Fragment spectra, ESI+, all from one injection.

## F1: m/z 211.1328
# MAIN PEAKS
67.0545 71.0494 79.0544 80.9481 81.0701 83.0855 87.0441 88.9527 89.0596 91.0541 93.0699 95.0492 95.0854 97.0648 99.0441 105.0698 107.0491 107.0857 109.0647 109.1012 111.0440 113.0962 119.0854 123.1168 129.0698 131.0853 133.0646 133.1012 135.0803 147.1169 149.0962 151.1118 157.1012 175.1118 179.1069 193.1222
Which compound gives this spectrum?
C12H19O3+; most likely C12H18O3 as [M+H]+. No structure assigned. Retention time: 3.0 min.
Fragment ions: 67.0545 C5H7+ | 71.0494 C4H7O+ | 79.0544 C6H7+ | 81.0701 C6H9+ | 83.0855 C6H11+ | 87.0441 C4H7O2+ | 91.0541 C7H7+ | 93.0699 C7H9+ | 95.0492 C6H7O+ | 95.0854 C7H11+ | 97.0648 C6H9O+ | 99.0441 C5H7O2+ | 105.0698 C8H9+ | 107.0491 C7H7O+ | 107.0857 C8H11+ | 109.0647 C7H9O+ | 109.1012 C8H13+ | 111.0440 C6H7O2+ | 113.0962 C7H13O+ (loss of C5H6O2) | 119.0854 C9H11+ (loss of C3H8O3) | 123.1168 C9H15+ (loss of C3H4O3) | 129.0698 C10H9+ (loss of C2H10O3) | 131.0853 C10H11+ (loss of C2H8O3) | 133.0646 C9H9O+ (loss of C3H10O2) | 133.1012 C10H13+ (loss of C2H6O3) | 135.0803 C9H11O+ (loss of C3H8O2) | 147.1169 C11H15+ (loss of CH2O2 + H2O) | 149.0962 C10H13O+ (loss of C2H6O2) | 151.1118 C10H15O+ (loss of C2H4O2) | 157.1012 C12H13+ (loss of 3 H2O) | 175.1118 C12H15O+ (loss of 2 H2O) | 179.1069 C11H15O2+ (loss of CH4O) | 193.1222 C12H17O2+ (loss of H2O)

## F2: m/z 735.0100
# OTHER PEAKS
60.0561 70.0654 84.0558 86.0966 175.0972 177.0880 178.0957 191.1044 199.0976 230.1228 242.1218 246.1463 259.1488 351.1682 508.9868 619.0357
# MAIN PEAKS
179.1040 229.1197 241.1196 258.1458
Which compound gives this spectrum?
Not annotated. Retention time: 2.4 min.

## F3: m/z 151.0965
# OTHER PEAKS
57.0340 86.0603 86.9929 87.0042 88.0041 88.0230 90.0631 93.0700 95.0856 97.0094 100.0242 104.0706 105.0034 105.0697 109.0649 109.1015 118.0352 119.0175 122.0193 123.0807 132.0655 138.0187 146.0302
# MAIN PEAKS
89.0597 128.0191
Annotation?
C6H15O4+; most likely C6H14O4 as [M+H]+. No structure assigned. Retention time: 2.0 min.
Ranked candidates for C6H14O4 [M+H]+: Triethylene glycol, OCCOCCOCCO (54%) | none of these (46%)
Fragment ions: 89.0597 C4H9O2+ (loss of C2H6O2)

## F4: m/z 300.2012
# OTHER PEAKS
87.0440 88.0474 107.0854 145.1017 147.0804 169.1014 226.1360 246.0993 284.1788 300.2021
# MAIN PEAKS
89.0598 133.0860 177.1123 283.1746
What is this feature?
Hexaethylene glycol, OCCOCCOCCOCCOCCOCCO; C12H26O7, [M+NH4]+. No standard was run. Retention time: 2.9 min.
Ranked candidates for C12H26O7 [M+NH4]+: Hexaethylene glycol, OCCOCCOCCOCCOCCOCCO (92%) | none of these (8%)
Fragment ions: 87.0440 C4H7O2+ | 89.0598 C4H9O2+ | 133.0860 C6H13O3+ | 283.1746 C12H27O7+ (loss of NH3) | 300.2021 C12H30NO7+ precursor

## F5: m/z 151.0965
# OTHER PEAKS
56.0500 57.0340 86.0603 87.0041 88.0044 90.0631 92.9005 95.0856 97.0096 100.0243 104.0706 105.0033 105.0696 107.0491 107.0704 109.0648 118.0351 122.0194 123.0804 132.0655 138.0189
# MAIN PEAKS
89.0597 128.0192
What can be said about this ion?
C6H15O4+; most likely C6H14O4 as [M+H]+. No structure assigned. Retention time: 1.7 min.
Ranked candidates for C6H14O4 [M+H]+: Triethylene glycol, OCCOCCOCCO (55%) | none of these (45%)
Fragment ions: 89.0597 C4H9O2+ (loss of C2H6O2)

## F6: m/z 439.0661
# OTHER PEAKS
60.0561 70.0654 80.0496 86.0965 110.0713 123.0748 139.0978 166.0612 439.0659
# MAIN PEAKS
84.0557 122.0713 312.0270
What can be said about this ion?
No annotation. Retention time: 1.6 min.

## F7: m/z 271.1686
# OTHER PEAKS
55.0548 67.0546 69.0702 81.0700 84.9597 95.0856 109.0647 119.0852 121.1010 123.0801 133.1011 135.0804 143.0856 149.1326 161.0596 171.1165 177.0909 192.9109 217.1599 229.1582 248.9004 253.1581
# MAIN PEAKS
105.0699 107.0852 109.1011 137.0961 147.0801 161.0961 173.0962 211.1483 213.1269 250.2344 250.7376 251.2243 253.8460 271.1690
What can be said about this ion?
Composition C18H23O2+; not identified further. Retention time: 3.2 min.
Fragment ions: 55.0548 C4H7+ | 67.0546 C5H7+ | 69.0702 C5H9+ | 81.0700 C6H9+ | 95.0856 C7H11+ | 105.0699 C8H9+ | 107.0852 C8H11+ | 109.0647 C7H9O+ | 109.1011 C8H13+ | 119.0852 C9H11+ | 121.1010 C9H13+ | 123.0801 C8H11O+ | 133.1011 C10H13+ | 135.0804 C9H11O+ | 137.0961 C9H13O+ | 143.0856 C11H11+ | 147.0801 C10H11O+ | 149.1326 C11H17+ | 161.0596 C10H9O2+ | 161.0961 C11H13O+ | 171.1165 C13H15+ | 173.0962 C12H13O+ (loss of C6H10O) | 177.0909 C11H13O2+ (loss of C7H10) | 211.1483 C16H19+ (loss of C2H4O2) | 213.1269 C15H17O+ (loss of C3H6O) | 217.1599 C15H21O+ (loss of C3H2O) | 229.1582 C16H21O+ (loss of C2H2O) | 253.1581 C18H21O+ (loss of H2O) | 271.1690 C18H23O2+ precursor

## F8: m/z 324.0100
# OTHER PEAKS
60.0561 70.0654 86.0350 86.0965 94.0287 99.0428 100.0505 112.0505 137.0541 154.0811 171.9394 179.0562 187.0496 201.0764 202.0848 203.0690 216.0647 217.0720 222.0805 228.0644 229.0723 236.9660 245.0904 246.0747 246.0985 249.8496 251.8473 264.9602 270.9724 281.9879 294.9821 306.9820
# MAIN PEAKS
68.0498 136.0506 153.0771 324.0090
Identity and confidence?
Composition C11H11BrN5O2+; not identified further. Retention time: 1.9 min.
Fragment ions: 68.0498 C4H6N+ | 94.0287 C5H4NO+ | 100.0505 C3H6N3O+ | 136.0506 C6H6N3O+ | 153.0771 C6H9N4O+ | 171.9394 C5H3BrNO+ | 179.0562 C7H7N4O2+ | 202.0848 C10H10N4O+• | 264.9602 C10H6BrN2O2+ (loss of CH5N3) | 294.9821 C10H8BrN4O2+ (loss of CH3N) | 306.9820 C11H8BrN4O2+ (loss of NH3) | 324.0090 C11H11BrN5O2+ precursor

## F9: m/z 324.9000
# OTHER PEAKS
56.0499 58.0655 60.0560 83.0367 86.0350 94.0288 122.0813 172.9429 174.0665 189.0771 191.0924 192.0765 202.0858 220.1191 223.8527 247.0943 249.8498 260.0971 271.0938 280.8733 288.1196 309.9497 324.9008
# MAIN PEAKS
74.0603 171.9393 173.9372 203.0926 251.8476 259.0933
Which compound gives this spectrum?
Not annotated. Retention time: 2.5 min.

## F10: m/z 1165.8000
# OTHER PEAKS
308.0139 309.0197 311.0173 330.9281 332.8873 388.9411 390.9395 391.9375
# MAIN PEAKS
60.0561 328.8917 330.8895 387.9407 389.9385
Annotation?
Not annotated. Retention time: 1.9 min.

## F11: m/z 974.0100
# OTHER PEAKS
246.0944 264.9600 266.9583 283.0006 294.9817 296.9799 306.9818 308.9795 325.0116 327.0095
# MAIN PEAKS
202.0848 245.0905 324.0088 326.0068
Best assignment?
Unknown. Retention time: 1.6 min.

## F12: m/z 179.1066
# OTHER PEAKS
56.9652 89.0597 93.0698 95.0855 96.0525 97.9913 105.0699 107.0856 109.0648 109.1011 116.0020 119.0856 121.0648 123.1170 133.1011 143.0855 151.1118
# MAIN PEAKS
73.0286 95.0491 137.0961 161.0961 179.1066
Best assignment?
Composition C11H15O2+; not identified further. Retention time: 2.8 min.
Fragment ions: 73.0286 C3H5O2+ | 95.0491 C6H7O+ (loss of C5H8O) | 95.0855 C7H11+ (loss of C4H4O2) | 121.0648 C8H9O+ (loss of C3H6O) | 133.1011 C10H13+ (loss of CH2O2) | 137.0961 C9H13O+ (loss of C2H2O) | 151.1118 C10H15O+ (loss of CO) | 161.0961 C11H13O+ (loss of H2O) | 179.1066 C11H15O2+ precursor

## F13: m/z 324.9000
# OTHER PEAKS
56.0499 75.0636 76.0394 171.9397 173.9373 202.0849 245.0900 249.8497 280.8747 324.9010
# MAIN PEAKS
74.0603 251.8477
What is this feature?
Unknown. Retention time: 2.7 min.

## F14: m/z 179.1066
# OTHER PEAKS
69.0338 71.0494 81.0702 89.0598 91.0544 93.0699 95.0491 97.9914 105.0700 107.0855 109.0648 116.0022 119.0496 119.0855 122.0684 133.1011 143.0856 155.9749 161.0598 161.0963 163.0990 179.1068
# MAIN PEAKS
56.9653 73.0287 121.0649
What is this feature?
Composition C11H15O2+; not identified further. Retention time: 2.6 min.
Fragment ions: 69.0338 C4H5O+ | 73.0287 C3H5O2+ | 91.0544 C7H7+ (loss of C4H8O2) | 93.0699 C7H9+ (loss of C4H6O2) | 105.0700 C8H9+ (loss of C3H6O2) | 109.0648 C7H9O+ (loss of C4H6O) | 119.0496 C8H7O+ (loss of C3H8O) | 119.0855 C9H11+ (loss of C2H4O2) | 121.0649 C8H9O+ (loss of C3H6O) | 133.1011 C10H13+ (loss of CH2O2) | 143.0856 C11H11+ (loss of 2 H2O) | 161.0963 C11H13O+ (loss of H2O) | 179.1068 C11H15O2+ precursor

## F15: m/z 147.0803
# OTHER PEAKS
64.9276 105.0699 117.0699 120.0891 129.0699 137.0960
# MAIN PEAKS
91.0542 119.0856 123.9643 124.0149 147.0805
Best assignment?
Composition C10H11O+; not identified further. Retention time: 3.2 min.
Ranked candidates for C10H12O2 [M+H-H2O]+: 4-Isopropylbenzoic acid, CC(C)c1ccc(C(=O)O)cc1 (5%) | Thymoquinone, CC1=CC(=O)C(C(C)C)=CC1=O (3%) | 2,4,6-trimethylbenzoic acid, Cc1cc(C)c(C(=O)O)c(C)c1 (3%) | none of these (89%)
Fragment ions: 91.0542 C7H7+ (loss of C3H4O) | 105.0699 C8H9+ (loss of C2H2O) | 117.0699 C9H9+ (loss of CH2O) | 119.0856 C9H11+ (loss of CO) | 147.0805 C10H11O+ precursor

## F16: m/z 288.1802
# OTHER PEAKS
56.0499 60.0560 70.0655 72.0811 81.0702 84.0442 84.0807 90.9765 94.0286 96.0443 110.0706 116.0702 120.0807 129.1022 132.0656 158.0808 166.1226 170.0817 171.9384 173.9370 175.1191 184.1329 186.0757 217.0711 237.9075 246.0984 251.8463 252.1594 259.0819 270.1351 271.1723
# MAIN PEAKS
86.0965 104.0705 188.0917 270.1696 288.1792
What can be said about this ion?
Composition C14H26NO5+; not identified further. Retention time: 1.7 min.
Fragment ions: 56.0499 C3H6N+ | 70.0655 C4H8N+ | 72.0811 C4H10N+ | 84.0442 C4H6NO+ | 84.0807 C5H10N+ | 86.0965 C5H12N+ | 96.0443 C5H6NO+ | 104.0705 C4H10NO2+ | 116.0702 C5H10NO2+ | 120.0807 C8H10N+ | 132.0656 C5H10NO3+ | 158.0808 C7H12NO3+ | 166.1226 C10H16NO+ | 170.0817 C8H12NO3+ | 184.1329 C10H18NO2+ | 186.0757 C8H12NO4+ | 188.0917 C8H14NO4+ | 252.1594 C14H22NO3+ (loss of 2 H2O) | 270.1696 C14H24NO4+ (loss of H2O) | 288.1792 C14H26NO5+ precursor

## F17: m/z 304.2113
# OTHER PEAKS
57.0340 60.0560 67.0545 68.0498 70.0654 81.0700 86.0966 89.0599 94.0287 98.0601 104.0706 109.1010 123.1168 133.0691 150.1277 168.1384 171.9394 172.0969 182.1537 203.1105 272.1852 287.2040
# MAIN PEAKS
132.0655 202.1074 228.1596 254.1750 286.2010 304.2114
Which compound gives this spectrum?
C15H30NO5+; most likely C15H29NO5 as [M+H]+. No structure assigned. Retention time: 2.1 min.
Fragment ions: 81.0700 C6H9+ | 89.0599 C4H9O2+ | 94.0287 C5H4NO+ | 98.0601 C5H8NO+ | 104.0706 C4H10NO2+ | 109.1010 C8H13+ | 132.0655 C5H10NO3+ | 168.1384 C10H18NO+ | 172.0969 C8H14NO3+ | 182.1537 C11H20NO+ | 202.1074 C9H16NO4+ | 228.1596 C12H22NO3+ (loss of C3H8O2) | 254.1750 C14H24NO3+ (loss of CH6O2) | 272.1852 C14H26NO4+ (loss of CH4O) | 286.2010 C15H28NO4+ (loss of H2O) | 304.2114 C15H30NO5+ precursor

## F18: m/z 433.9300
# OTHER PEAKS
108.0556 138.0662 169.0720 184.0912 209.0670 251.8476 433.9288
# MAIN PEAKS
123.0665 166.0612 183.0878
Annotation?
Unknown. Retention time: 2.8 min.

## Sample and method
Source given for the study: environmental samples
MS platform: Q Exactive
Preparation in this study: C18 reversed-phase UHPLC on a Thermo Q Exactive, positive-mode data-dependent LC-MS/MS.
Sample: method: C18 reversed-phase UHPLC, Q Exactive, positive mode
Project: EMP 500 Metabolomics
MassIVE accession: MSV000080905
